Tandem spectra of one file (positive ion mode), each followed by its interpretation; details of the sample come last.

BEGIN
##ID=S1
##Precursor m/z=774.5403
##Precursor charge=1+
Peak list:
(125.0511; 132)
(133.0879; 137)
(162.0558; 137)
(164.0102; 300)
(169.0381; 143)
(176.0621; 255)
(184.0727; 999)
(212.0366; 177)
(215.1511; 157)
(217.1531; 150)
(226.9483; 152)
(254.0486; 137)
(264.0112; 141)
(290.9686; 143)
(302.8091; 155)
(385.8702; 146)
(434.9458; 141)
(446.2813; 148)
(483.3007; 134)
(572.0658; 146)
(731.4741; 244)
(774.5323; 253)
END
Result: Formula only (level 4): ion C45H77NO7P+; adduct uncertain. It comes off at 12.3 min.
Annotated peaks: 162.0558 C9H8NO2+; 164.0102 C4H7NO4P+; 169.0381 C7H7NO4+•; 446.2813 C26H41NO3P+; 483.3007 C30H44O3P+

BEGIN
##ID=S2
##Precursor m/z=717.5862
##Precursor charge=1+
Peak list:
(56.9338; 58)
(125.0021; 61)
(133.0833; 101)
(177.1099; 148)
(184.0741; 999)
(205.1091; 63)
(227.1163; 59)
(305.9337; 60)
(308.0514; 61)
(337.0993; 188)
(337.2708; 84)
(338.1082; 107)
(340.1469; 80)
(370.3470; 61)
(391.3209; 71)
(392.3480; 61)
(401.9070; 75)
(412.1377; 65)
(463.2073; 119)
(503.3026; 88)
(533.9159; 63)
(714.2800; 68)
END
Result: SM 35:1;O2, C40H81N2O6P, [M+H]+; sphingomyelin by its class-specific fragments. Only the total of carbons and double bonds is known. It comes off at 8.2 min.
Annotated peaks: 370.3470 C26H44N+

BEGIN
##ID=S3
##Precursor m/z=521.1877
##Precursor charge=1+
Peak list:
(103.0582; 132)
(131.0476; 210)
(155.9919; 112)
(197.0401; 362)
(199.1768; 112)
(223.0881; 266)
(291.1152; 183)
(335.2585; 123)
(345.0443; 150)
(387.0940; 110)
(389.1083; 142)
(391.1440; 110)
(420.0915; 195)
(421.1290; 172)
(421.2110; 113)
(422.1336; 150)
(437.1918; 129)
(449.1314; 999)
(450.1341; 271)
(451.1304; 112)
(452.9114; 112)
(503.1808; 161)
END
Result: Tezacaftor, CC(C)(CO)c1cc2cc(NC(=O)C3(c4ccc5c(c4)OC(F)(F)O5)CC3)c(F)cc2n1CC(O)CO; C26H27F3N2O6, [M+H]+. No standard was run. Likely class: Indoles and derivatives. (p = 0.96). It comes off at 6.0 min.
Structure candidates for C26H27F3N2O6 [M+H]+, most likely first: Tezacaftor, CC(C)(CO)c1cc2cc(NC(=O)C3(c4ccc5c(c4)OC(F)(F)O5)CC3)c(F)cc2n1CC(O)CO: 0.96; other: 0.04
Annotated peaks: 420.0915 C20H15F3N2O5+•; 421.2110 C23H28F3N2O2+; 437.1918 C24H28F3O4+; 449.1314 C22H20F3N2O5+; 503.1808 C26H26F3N2O5+

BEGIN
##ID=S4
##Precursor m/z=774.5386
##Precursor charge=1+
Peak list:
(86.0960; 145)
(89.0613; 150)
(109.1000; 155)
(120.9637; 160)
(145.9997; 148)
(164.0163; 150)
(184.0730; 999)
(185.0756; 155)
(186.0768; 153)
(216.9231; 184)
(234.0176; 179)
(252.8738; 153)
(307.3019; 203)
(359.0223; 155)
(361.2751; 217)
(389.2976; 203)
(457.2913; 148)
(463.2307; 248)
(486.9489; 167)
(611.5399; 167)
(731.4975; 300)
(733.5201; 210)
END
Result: Precursor ion composition C45H77NO7P+; no structure assigned. It comes off at 10.7 min.
Annotated peaks: 86.0960 C5H12N+; 109.1000 C8H13+; 145.9997 C4H5NO3P+; 361.2751 C23H37O3+; 611.5399 C41H71O3+; 731.4975 C43H72O7P+; 733.5201 C43H74O7P+

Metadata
Source: Homo sapiens
Mass spectrometer: maXis
Preparation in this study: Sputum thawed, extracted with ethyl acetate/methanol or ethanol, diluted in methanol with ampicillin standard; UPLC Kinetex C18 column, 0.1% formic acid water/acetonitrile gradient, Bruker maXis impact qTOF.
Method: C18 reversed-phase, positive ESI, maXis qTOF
Material: sputum
Project: Cross Sectional CF Sputum Samples
Tags: cystic fibrosis, sputum
